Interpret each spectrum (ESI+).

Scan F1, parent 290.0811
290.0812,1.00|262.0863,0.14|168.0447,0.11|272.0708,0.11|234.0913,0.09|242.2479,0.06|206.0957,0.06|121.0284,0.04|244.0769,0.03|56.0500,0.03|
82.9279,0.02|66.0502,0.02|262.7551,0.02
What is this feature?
Ion C18H12NO3+, likely [M+H]+ of C18H11NO3; structure open. (p = 0.94). Elutes at 7.3 min.
Peak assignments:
m/z 290.0812 precursor
m/z 272.0708 C18H10NO2+ (loss of H2O)
m/z 262.0863 C17H12NO2+ (loss of CO)
m/z 244.0769 C17H10NO+ (loss of CH2O2)
m/z 234.0913 C16H12NO+ (loss of C2O2)
m/z 168.0447 C11H6NO+
m/z 121.0284 C7H5O2+

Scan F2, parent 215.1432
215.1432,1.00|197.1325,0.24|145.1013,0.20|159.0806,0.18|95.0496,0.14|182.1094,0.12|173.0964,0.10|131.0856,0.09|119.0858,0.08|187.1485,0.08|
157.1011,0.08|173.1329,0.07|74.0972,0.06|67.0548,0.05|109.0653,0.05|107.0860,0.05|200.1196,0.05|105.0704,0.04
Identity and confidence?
Ion formula C15H19O+; adduct and structure open. (p = 1.00). Elutes at 7.6 min.
Peak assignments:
m/z 215.1432 precursor
m/z 200.1196 C14H16O+•
m/z 197.1325 C15H17+ (loss of H2O)
m/z 187.1485 C14H19+ (loss of CO)
m/z 182.1094 C14H14+•
m/z 173.1329 C13H17+ (loss of C2H2O)
m/z 173.0964 C12H13O+ (loss of C3H6)
m/z 159.0806 C11H11O+ (loss of C4H8)
m/z 157.1011 C12H13+ (loss of C3H6O)
m/z 145.1013 C11H13+ (loss of C4H6O)
m/z 131.0856 C10H11+ (loss of C5H8O)
m/z 119.0858 C9H11+ (loss of C6H8O)
m/z 109.0653 C7H9O+
m/z 107.0860 C8H11+
m/z 105.0704 C8H9+
m/z 95.0496 C6H7O+
m/z 67.0548 C5H7+

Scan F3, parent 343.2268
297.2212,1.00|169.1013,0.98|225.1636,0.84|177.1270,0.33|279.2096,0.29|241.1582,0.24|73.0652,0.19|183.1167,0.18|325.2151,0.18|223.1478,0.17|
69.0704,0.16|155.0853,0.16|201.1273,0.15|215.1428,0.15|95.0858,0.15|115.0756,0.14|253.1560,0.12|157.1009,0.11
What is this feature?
Ion formula C22H31O3+; adduct and structure open. (p = 1.00). Elutes at 8.3 min.
Peak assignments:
m/z 297.2212 C21H29O+ (loss of CH2O2)
m/z 225.1636 C17H21+
m/z 223.1478 C17H19+
m/z 215.1428 C15H19O+
m/z 201.1273 C14H17O+
m/z 183.1167 C14H15+
m/z 177.1270 C12H17O+
m/z 169.1013 C13H13+
m/z 157.1009 C12H13+
m/z 155.0853 C12H11+
m/z 115.0756 C6H11O2+
m/z 95.0858 C7H11+
m/z 73.0652 C4H9O+
m/z 69.0704 C5H9+

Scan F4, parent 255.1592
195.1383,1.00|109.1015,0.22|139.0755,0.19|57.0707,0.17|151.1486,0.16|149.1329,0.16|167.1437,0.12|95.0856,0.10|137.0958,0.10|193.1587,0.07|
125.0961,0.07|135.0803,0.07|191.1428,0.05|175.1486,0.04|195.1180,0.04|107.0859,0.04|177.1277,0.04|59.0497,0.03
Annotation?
Ion C14H23O4+, likely [M+H]+ of C14H22O4; structure open. (p = 0.91). Elutes at 7.7 min.
Peak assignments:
m/z 195.1383 C12H19O2+ (loss of C2H4O2)
m/z 193.1587 C13H21O+ (loss of CH2O3)
m/z 191.1428 C13H19O+ (loss of CH2O2 + H2O)
m/z 175.1486 C13H19+ (loss of CH4O4)
m/z 167.1437 C11H19O+ (loss of C3H4O3)
m/z 151.1486 C11H19+
m/z 149.1329 C11H17+
m/z 139.0755 C8H11O2+
m/z 137.0958 C9H13O+
m/z 135.0803 C9H11O+
m/z 125.0961 C8H13O+
m/z 109.1015 C8H13+
m/z 95.0856 C7H11+
m/z 57.0707 C4H9+

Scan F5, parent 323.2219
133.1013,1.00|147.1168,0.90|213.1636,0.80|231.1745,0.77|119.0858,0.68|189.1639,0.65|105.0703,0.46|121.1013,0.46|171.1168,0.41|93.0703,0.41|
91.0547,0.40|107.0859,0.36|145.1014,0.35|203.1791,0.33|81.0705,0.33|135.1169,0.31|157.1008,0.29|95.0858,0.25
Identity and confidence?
Ion formula C19H31O4+; adduct and structure open. (p = 1.00). Elutes at 7.2 min.
Peak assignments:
m/z 231.1745 C16H23O+ (loss of C3H8O3)
m/z 213.1636 C16H21+
m/z 203.1791 C15H23+
m/z 189.1639 C14H21+
m/z 171.1168 C13H15+
m/z 157.1008 C12H13+
m/z 147.1168 C11H15+
m/z 145.1014 C11H13+
m/z 135.1169 C10H15+
m/z 133.1013 C10H13+
m/z 121.1013 C9H13+
m/z 119.0858 C9H11+
m/z 107.0859 C8H11+
m/z 105.0703 C8H9+
m/z 95.0858 C7H11+
m/z 93.0703 C7H9+
m/z 91.0547 C7H7+
m/z 81.0705 C6H9+

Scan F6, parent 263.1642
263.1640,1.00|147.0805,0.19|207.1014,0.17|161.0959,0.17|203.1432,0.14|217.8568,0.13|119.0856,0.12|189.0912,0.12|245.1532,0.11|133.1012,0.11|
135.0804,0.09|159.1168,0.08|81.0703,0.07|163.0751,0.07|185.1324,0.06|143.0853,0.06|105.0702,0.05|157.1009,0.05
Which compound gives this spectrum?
Ion formula C16H23O3+; adduct and structure open. (p = 1.00). Elutes at 7.5 min.
Peak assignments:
m/z 263.1640 precursor
m/z 207.1014 C12H15O3+ (loss of C4H8)
m/z 203.1432 C14H19O+ (loss of C2H4O2)
m/z 189.0912 C12H13O2+ (loss of C4H10O)
m/z 185.1324 C14H17+ (loss of C2H6O3)
m/z 163.0751 C10H11O2+
m/z 161.0959 C11H13O+
m/z 159.1168 C12H15+
m/z 157.1009 C12H13+
m/z 147.0805 C10H11O+
m/z 143.0853 C11H11+
m/z 135.0804 C9H11O+
m/z 133.1012 C10H13+
m/z 119.0856 C9H11+
m/z 105.0702 C8H9+
m/z 81.0703 C6H9+

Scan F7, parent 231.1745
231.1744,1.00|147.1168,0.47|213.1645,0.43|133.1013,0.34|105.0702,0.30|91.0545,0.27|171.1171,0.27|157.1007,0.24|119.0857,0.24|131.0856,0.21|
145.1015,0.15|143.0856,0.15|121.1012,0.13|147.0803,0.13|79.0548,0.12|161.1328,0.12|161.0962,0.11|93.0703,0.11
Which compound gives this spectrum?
Ion formula C16H23O+; adduct and structure open. (p = 1.00) May be an in-source fragment of F5. Elutes at 7.2 min.
Peak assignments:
m/z 231.1744 precursor
m/z 213.1645 C16H21+ (loss of H2O)
m/z 171.1171 C13H15+ (loss of C3H8O)
m/z 161.1328 C12H17+ (loss of C4H6O)
m/z 161.0962 C11H13O+ (loss of C5H10)
m/z 157.1007 C12H13+ (loss of C4H10O)
m/z 147.1168 C11H15+ (loss of C5H8O)
m/z 147.0803 C10H11O+ (loss of C6H12)
m/z 145.1015 C11H13+ (loss of C5H10O)
m/z 143.0856 C11H11+ (loss of C5H12O)
m/z 133.1013 C10H13+ (loss of C6H10O)
m/z 131.0856 C10H11+
m/z 121.1012 C9H13+
m/z 119.0857 C9H11+
m/z 105.0702 C8H9+
m/z 93.0703 C7H9+
m/z 91.0545 C7H7+
m/z 79.0548 C6H7+

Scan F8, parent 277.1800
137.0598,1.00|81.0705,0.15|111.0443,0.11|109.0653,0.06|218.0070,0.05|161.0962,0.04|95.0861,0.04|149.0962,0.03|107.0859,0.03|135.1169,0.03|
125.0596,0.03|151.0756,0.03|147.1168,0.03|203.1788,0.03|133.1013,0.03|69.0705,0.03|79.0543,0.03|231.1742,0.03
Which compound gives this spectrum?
Ion formula C17H25O3+; adduct and structure open. (p = 1.00). Elutes at 8.3 min.
Peak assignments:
m/z 161.0962 C11H13O+
m/z 137.0598 C8H9O2+
m/z 111.0443 C6H7O2+
m/z 109.0653 C7H9O+
m/z 95.0861 C7H11+
m/z 81.0705 C6H9+

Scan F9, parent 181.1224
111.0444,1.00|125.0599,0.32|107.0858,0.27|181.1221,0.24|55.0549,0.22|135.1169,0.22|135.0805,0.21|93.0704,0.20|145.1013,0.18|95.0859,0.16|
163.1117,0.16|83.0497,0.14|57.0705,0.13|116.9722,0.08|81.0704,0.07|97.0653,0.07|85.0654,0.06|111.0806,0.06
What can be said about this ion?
Ion C11H17O2+, likely [M+H]+ of C11H16O2; structure open. (p = 0.85). Elutes at 7.3 min.
Peak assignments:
m/z 181.1221 precursor
m/z 163.1117 C11H15O+ (loss of H2O)
m/z 145.1013 C11H13+ (loss of 2 H2O)
m/z 135.1169 C10H15+ (loss of CH2O2)
m/z 135.0805 C9H11O+ (loss of C2H6O)
m/z 125.0599 C7H9O2+ (loss of C4H8)
m/z 111.0806 C7H11O+ (loss of C4H6O)
m/z 111.0444 C6H7O2+ (loss of C5H10)
m/z 107.0858 C8H11+ (loss of C3H6O2)
m/z 97.0653 C6H9O+ (loss of C5H8O)
m/z 95.0859 C7H11+ (loss of C4H6O2)
m/z 93.0704 C7H9+ (loss of C4H8O2)
m/z 85.0654 C5H9O+ (loss of C6H8O)
m/z 83.0497 C5H7O+ (loss of C6H10O)
m/z 81.0704 C6H9+
m/z 57.0705 C4H9+
m/z 55.0549 C4H7+

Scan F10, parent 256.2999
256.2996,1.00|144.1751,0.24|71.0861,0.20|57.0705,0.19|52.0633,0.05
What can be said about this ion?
Ion formula C17H38N+; adduct and structure open. Likely class: Organonitrogen compounds. (p = 1.00). Elutes at 7.5 min.
Peak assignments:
m/z 256.2996 precursor
m/z 144.1751 C9H22N+
m/z 71.0861 C5H11+
m/z 57.0705 C4H9+

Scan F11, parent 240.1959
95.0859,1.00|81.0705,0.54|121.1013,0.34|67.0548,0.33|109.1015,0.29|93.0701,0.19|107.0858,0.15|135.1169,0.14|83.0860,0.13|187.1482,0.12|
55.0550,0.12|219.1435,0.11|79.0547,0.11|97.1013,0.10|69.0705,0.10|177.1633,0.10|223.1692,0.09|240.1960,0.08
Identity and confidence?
Ion formula C14H26NO2+; adduct and structure open. (p = 0.99). Elutes at 7.9 min.
Peak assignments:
m/z 240.1960 precursor
m/z 223.1692 C14H23O2+ (loss of NH3)
m/z 187.1482 C14H19+ (loss of 2 H2O + NH3)
m/z 177.1633 C13H21+ (loss of CH5NO2)
m/z 135.1169 C10H15+
m/z 121.1013 C9H13+
m/z 109.1015 C8H13+
m/z 107.0858 C8H11+
m/z 97.1013 C7H13+
m/z 95.0859 C7H11+
m/z 93.0701 C7H9+
m/z 83.0860 C6H11+
m/z 81.0705 C6H9+
m/z 79.0547 C6H7+
m/z 69.0705 C5H9+
m/z 67.0548 C5H7+
m/z 55.0550 C4H7+

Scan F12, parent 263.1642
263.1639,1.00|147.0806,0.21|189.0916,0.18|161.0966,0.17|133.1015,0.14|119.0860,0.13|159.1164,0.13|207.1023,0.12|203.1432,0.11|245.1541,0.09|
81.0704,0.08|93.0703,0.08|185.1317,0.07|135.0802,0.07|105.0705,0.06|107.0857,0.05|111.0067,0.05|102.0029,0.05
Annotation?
Ion formula C16H23O3+; adduct and structure open. (p = 1.00). Elutes at 6.9 min.
Peak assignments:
m/z 263.1639 precursor
m/z 245.1541 C16H21O2+ (loss of H2O)
m/z 207.1023 C12H15O3+ (loss of C4H8)
m/z 203.1432 C14H19O+ (loss of C2H4O2)
m/z 189.0916 C12H13O2+ (loss of C4H10O)
m/z 161.0966 C11H13O+
m/z 159.1164 C12H15+
m/z 147.0806 C10H11O+
m/z 135.0802 C9H11O+
m/z 133.1015 C10H13+
m/z 119.0860 C9H11+
m/z 107.0857 C8H11+
m/z 105.0705 C8H9+
m/z 93.0703 C7H9+
m/z 81.0704 C6H9+

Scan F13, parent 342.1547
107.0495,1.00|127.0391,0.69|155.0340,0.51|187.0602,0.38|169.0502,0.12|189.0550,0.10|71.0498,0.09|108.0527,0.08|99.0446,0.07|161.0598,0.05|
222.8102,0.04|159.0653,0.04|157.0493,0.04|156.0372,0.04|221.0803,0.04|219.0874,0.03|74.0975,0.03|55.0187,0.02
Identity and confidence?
Ion C16H24NO7+, likely [M+NH4]+ of C16H20O7; structure open. (p = 0.99). Elutes at 6.7 min.
Peak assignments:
m/z 187.0602 C8H11O5+
m/z 169.0502 C8H9O4+
m/z 161.0598 C10H9O2+
m/z 159.0653 C7H11O4+
m/z 157.0493 C7H9O4+
m/z 155.0340 C7H7O4+
m/z 127.0391 C6H7O3+
m/z 107.0495 C7H7O+
m/z 99.0446 C5H7O2+
m/z 71.0498 C4H7O+

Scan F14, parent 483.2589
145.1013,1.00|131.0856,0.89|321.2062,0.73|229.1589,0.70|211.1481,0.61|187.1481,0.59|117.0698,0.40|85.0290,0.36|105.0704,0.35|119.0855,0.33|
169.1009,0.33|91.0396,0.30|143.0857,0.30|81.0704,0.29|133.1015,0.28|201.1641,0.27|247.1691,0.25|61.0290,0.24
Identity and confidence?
Ion formula C25H39O9+; adduct and structure open. (p = 0.98). Elutes at 6.8 min.
Peak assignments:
m/z 321.2062 C19H29O4+
m/z 247.1691 C16H23O2+
m/z 229.1589 C16H21O+
m/z 211.1481 C16H19+
m/z 201.1641 C15H21+
m/z 187.1481 C14H19+
m/z 169.1009 C13H13+
m/z 145.1013 C11H13+
m/z 143.0857 C11H11+
m/z 133.1015 C10H13+
m/z 131.0856 C10H11+
m/z 119.0855 C9H11+
m/z 117.0698 C9H9+
m/z 105.0704 C8H9+
m/z 91.0396 C3H7O3+
m/z 85.0290 C4H5O2+
m/z 81.0704 C6H9+
m/z 61.0290 C2H5O2+

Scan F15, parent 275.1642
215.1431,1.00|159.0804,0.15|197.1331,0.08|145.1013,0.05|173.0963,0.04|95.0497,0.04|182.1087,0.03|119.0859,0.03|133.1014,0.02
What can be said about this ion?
Ion formula C17H23O3+; adduct and structure open. (p = 0.98). Elutes at 7.6 min.
Peak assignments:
m/z 215.1431 C15H19O+ (loss of C2H4O2)
m/z 197.1331 C15H17+ (loss of C2H6O3)
m/z 159.0804 C11H11O+
m/z 145.1013 C11H13+

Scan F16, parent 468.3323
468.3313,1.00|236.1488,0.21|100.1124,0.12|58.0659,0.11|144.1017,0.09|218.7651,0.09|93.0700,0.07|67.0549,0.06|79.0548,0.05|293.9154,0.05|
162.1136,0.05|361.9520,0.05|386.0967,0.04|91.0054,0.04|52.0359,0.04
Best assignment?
Level 3: LDGTS 16:3 | C26H45NO6 | [M+H]+. Elutes at 7.9 min.
Peak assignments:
m/z 468.3313 precursor
m/z 162.1136 C7H16NO3+
m/z 144.1017 C7H14NO2+
m/z 100.1124 C6H14N+
m/z 93.0700 C7H9+
m/z 79.0548 C6H7+
m/z 67.0549 C5H7+
m/z 58.0659 C3H8N+

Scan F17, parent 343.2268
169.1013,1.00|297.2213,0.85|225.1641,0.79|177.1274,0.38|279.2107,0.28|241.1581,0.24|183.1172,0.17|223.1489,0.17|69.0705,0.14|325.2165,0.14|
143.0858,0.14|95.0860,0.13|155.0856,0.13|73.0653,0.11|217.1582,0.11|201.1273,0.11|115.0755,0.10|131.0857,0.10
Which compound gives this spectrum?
Ion formula C22H31O3+; adduct and structure open. (p = 1.00). Elutes at 7.5 min.
Peak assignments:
m/z 325.2165 C22H29O2+ (loss of H2O)
m/z 297.2213 C21H29O+ (loss of CH2O2)
m/z 279.2107 C21H27+ (loss of CH2O2 + H2O)
m/z 225.1641 C17H21+
m/z 223.1489 C17H19+
m/z 201.1273 C14H17O+
m/z 183.1172 C14H15+
m/z 177.1274 C12H17O+
m/z 169.1013 C13H13+
m/z 155.0856 C12H11+
m/z 143.0858 C11H11+
m/z 131.0857 C10H11+
m/z 115.0755 C6H11O2+
m/z 95.0860 C7H11+
m/z 73.0653 C4H9O+
m/z 69.0705 C5H9+

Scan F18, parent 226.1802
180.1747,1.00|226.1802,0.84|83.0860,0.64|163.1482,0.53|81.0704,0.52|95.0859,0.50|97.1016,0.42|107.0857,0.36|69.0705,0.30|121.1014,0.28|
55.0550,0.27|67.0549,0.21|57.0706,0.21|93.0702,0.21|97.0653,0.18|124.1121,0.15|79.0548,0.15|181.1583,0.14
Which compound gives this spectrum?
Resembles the [M+H-H2O]+ spectrum of FA 13:1;O2 (m/z 227.1642); the precursor differs by +HN -O. Ion formula C13H24NO2+. Reads as O replaced by NH (such as acid to amide). The link is tentative. Elutes at 6.7 min.
Peak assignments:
m/z 226.1802 precursor
m/z 181.1583 C12H21O+ (loss of CH3NO)
m/z 180.1747 C12H22N+ (loss of CH2O2)
m/z 163.1482 C12H19+ (loss of CH5NO2)
m/z 124.1121 C8H14N+
m/z 121.1014 C9H13+
m/z 107.0857 C8H11+
m/z 97.1016 C7H13+
m/z 97.0653 C6H9O+
m/z 95.0859 C7H11+
m/z 93.0702 C7H9+
m/z 83.0860 C6H11+
m/z 81.0704 C6H9+
m/z 79.0548 C6H7+
m/z 69.0705 C5H9+
m/z 67.0549 C5H7+
m/z 57.0706 C4H9+
m/z 55.0550 C4H7+

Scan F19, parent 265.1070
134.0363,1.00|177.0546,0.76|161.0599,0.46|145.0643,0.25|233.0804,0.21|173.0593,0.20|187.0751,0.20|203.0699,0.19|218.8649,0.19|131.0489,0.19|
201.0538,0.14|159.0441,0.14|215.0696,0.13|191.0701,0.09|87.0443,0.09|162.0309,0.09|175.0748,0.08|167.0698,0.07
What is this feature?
Ion formula C14H17O5+; adduct and structure open. (p = 0.99). Elutes at 6.7 min.
Peak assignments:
m/z 203.0699 C12H11O3+ (loss of C2H6O2)
m/z 191.0701 C11H11O3+ (loss of C3H6O2)
m/z 187.0751 C12H11O2+ (loss of C2H6O3)
m/z 177.0546 C10H9O3+ (loss of C4H8O2)
m/z 173.0593 C11H9O2+ (loss of C3H8O3)
m/z 167.0698 C9H11O3+ (loss of C5H6O2)
m/z 161.0599 C10H9O2+
m/z 159.0441 C10H7O2+
m/z 145.0643 C10H9O+
m/z 134.0363 C8H6O2+•
m/z 131.0489 C9H7O+
m/z 87.0443 C4H7O2+
Structure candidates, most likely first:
COC(=O)C=Cc1ccc(OCC2CO2)c(OC)c1 as [M+H]+ 0.06
COC(=O)C=Cc1ccc(OCC(O)CO)c(OC)c1 as [M+H-H2O]+ 0.04
other 0.90

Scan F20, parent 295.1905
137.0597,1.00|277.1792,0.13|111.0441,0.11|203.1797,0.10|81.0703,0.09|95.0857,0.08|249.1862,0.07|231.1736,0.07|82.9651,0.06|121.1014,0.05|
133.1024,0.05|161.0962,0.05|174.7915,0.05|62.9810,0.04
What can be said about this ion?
Ion C17H27O4+, likely [M+H]+ of C17H26O4; structure open. (p = 0.92). Elutes at 8.3 min.
Peak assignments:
m/z 249.1862 C16H25O2+ (loss of CH2O2)
m/z 203.1797 C15H23+ (loss of C2H4O4)
m/z 161.0962 C11H13O+
m/z 137.0597 C8H9O2+
m/z 133.1024 C10H13+
m/z 121.1014 C9H13+
m/z 111.0441 C6H7O2+
m/z 95.0857 C7H11+
m/z 81.0703 C6H9+

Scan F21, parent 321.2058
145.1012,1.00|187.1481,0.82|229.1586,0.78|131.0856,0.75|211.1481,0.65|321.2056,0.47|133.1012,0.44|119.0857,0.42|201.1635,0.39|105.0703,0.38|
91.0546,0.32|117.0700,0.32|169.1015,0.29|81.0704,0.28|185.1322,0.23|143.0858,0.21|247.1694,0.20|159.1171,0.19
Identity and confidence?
Ion formula C19H29O4+; adduct and structure open. (p = 1.00). Elutes at 6.8 min.
Peak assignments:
m/z 321.2056 precursor
m/z 247.1694 C16H23O2+ (loss of C3H6O2)
m/z 229.1586 C16H21O+ (loss of C3H8O3)
m/z 211.1481 C16H19+
m/z 201.1635 C15H21+
m/z 187.1481 C14H19+
m/z 185.1322 C14H17+
m/z 169.1015 C13H13+
m/z 159.1171 C12H15+
m/z 145.1012 C11H13+
m/z 143.0858 C11H11+
m/z 133.1012 C10H13+
m/z 131.0856 C10H11+
m/z 119.0857 C9H11+
m/z 117.0700 C9H9+
m/z 105.0703 C8H9+
m/z 91.0546 C7H7+
m/z 81.0704 C6H9+

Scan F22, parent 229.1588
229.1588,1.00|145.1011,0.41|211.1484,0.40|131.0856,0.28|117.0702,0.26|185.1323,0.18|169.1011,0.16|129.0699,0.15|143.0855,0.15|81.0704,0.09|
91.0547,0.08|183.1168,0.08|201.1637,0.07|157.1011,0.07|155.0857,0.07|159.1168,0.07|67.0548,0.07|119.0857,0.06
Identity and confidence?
Ion formula C16H21O+; adduct and structure open. (p = 1.00) Co-elutes with F21, which gives this ion as a fragment: possibly formed in the source. Elutes at 6.7 min.
Peak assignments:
m/z 229.1588 precursor
m/z 211.1484 C16H19+ (loss of H2O)
m/z 201.1637 C15H21+ (loss of CO)
m/z 185.1323 C14H17+ (loss of C2H4O)
m/z 183.1168 C14H15+ (loss of C2H6O)
m/z 169.1011 C13H13+ (loss of C3H8O)
m/z 159.1168 C12H15+ (loss of C4H6O)
m/z 157.1011 C12H13+ (loss of C4H8O)
m/z 155.0857 C12H11+ (loss of C4H10O)
m/z 145.1011 C11H13+ (loss of C5H8O)
m/z 143.0855 C11H11+ (loss of C5H10O)
m/z 131.0856 C10H11+ (loss of C6H10O)
m/z 129.0699 C10H9+
m/z 119.0857 C9H11+
m/z 117.0702 C9H9+
m/z 91.0547 C7H7+
m/z 81.0704 C6H9+
m/z 67.0548 C5H7+

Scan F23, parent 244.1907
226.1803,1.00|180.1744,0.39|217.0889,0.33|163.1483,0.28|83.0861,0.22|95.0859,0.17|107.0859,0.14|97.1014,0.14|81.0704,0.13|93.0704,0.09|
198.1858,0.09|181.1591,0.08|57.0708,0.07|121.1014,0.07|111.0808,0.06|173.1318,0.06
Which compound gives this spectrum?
Ion C13H26NO3+, likely [M+H]+ of C13H25NO3; structure open. Likely class: Fatty Acyls. (p = 0.95). Elutes at 6.8 min.
Peak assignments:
m/z 226.1803 C13H24NO2+ (loss of H2O)
m/z 198.1858 C12H24NO+ (loss of CH2O2)
m/z 181.1591 C12H21O+ (loss of CH5NO2)
m/z 180.1744 C12H22N+ (loss of CH2O2 + H2O)
m/z 163.1483 C12H19+ (loss of CH7NO3)
m/z 121.1014 C9H13+
m/z 111.0808 C7H11O+
m/z 107.0859 C8H11+
m/z 97.1014 C7H13+
m/z 95.0859 C7H11+
m/z 93.0704 C7H9+
m/z 83.0861 C6H11+
m/z 81.0704 C6H9+
m/z 57.0708 C4H9+
Structure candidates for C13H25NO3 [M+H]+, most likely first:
13-amino-13-oxotridecanoic acid, NC(=O)CCCCCCCCCCCC(=O)O (in silico) 0.21
other 0.79

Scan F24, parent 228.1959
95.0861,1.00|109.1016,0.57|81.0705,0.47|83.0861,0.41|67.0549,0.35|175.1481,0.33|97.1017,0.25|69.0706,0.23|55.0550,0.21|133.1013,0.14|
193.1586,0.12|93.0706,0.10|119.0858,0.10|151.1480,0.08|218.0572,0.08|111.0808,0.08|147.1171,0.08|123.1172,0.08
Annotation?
Ion formula C13H26NO2+; adduct and structure open. Likely class: Fatty Acyls. (p = 1.00). Elutes at 7.5 min.
Peak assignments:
m/z 193.1586 C13H21O+ (loss of H2O + NH3)
m/z 175.1481 C13H19+ (loss of 2 H2O + NH3)
m/z 151.1480 C11H19+ (loss of C2H7NO2)
m/z 147.1171 C11H15+ (loss of C2H11NO2)
m/z 133.1013 C10H13+ (loss of C3H13NO2)
m/z 123.1172 C9H15+
m/z 119.0858 C9H11+
m/z 111.0808 C7H11O+
m/z 109.1016 C8H13+
m/z 97.1017 C7H13+
m/z 95.0861 C7H11+
m/z 93.0706 C7H9+
m/z 83.0861 C6H11+
m/z 81.0705 C6H9+
m/z 69.0706 C5H9+
m/z 67.0549 C5H7+
m/z 55.0550 C4H7+

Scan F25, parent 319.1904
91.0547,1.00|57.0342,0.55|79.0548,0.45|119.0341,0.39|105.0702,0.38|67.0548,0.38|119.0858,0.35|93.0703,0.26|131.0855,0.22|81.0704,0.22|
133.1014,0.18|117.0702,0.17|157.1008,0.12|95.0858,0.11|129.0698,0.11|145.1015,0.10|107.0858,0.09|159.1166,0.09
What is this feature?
Ion formula C19H27O4+; adduct and structure open. (p = 0.99). Elutes at 7.0 min.
Peak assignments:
m/z 159.1166 C12H15+
m/z 157.1008 C12H13+
m/z 145.1015 C11H13+
m/z 133.1014 C10H13+
m/z 131.0855 C10H11+
m/z 129.0698 C10H9+
m/z 119.0858 C9H11+
m/z 119.0341 C4H7O4+
m/z 117.0702 C9H9+
m/z 107.0858 C8H11+
m/z 105.0702 C8H9+
m/z 95.0858 C7H11+
m/z 93.0703 C7H9+
m/z 91.0547 C7H7+
m/z 81.0704 C6H9+
m/z 79.0548 C6H7+
m/z 67.0548 C5H7+
m/z 57.0342 C3H5O+

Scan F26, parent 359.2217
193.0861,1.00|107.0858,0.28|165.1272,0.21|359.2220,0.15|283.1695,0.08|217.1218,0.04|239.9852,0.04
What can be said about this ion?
Ion formula C22H31O4+; adduct and structure open. (p = 1.00). Elutes at 7.9 min.
Peak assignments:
m/z 359.2220 precursor
m/z 283.1695 C19H23O2+ (loss of C3H8O2)
m/z 193.0861 C11H13O3+
m/z 165.1272 C11H17O+
m/z 107.0858 C8H11+

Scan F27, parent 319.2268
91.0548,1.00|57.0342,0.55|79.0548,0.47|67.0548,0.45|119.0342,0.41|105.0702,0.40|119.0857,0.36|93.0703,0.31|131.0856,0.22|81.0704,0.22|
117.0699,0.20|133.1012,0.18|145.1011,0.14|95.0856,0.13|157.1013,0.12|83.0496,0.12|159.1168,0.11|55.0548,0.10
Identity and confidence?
Ion formula C20H31O3+; adduct and structure open. (p = 1.00). Elutes at 7.2 min.
Peak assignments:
m/z 159.1168 C12H15+
m/z 157.1013 C12H13+
m/z 145.1011 C11H13+
m/z 133.1012 C10H13+
m/z 131.0856 C10H11+
m/z 119.0857 C9H11+
m/z 117.0699 C9H9+
m/z 105.0702 C8H9+
m/z 95.0856 C7H11+
m/z 93.0703 C7H9+
m/z 91.0548 C7H7+
m/z 83.0496 C5H7O+
m/z 81.0704 C6H9+
m/z 79.0548 C6H7+
m/z 67.0548 C5H7+
m/z 57.0342 C3H5O+
m/z 55.0548 C4H7+

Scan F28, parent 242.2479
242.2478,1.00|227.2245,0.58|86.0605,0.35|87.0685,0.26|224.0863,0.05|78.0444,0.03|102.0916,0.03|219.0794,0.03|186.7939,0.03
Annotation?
Ion formula C15H32NO+; adduct and structure open. (p = 0.97). Elutes at 7.9 min.
Peak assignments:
m/z 242.2478 precursor
m/z 102.0916 C5H12NO+
m/z 86.0605 C4H8NO+

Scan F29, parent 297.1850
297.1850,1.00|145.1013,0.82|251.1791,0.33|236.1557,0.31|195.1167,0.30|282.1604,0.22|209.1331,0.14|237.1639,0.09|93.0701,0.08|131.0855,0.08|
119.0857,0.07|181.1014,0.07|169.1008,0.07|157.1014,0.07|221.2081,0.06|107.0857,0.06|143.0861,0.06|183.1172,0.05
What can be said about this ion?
Ion formula C20H25O2+; adduct and structure open. Likely class: Prenol lipids. (p = 1.00). Elutes at 7.3 min.
Peak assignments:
m/z 297.1850 precursor
m/z 237.1639 C18H21+ (loss of C2H4O2)
m/z 236.1557 C18H20+•
m/z 209.1331 C16H17+ (loss of C4H8O2)
m/z 195.1167 C15H15+
m/z 183.1172 C14H15+
m/z 181.1014 C14H13+
m/z 169.1008 C13H13+
m/z 157.1014 C12H13+
m/z 145.1013 C11H13+
m/z 143.0861 C11H11+
m/z 131.0855 C10H11+
m/z 119.0857 C9H11+
m/z 107.0857 C8H11+
m/z 93.0701 C7H9+

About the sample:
Source given for the study: environmental samples
Instrument: Q Exactive HF
Study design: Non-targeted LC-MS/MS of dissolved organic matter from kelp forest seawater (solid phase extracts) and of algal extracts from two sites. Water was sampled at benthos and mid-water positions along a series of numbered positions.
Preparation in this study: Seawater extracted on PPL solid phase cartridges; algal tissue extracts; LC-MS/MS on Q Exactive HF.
Material: algal tissue extract
Setting: kelp forest site 1
Project: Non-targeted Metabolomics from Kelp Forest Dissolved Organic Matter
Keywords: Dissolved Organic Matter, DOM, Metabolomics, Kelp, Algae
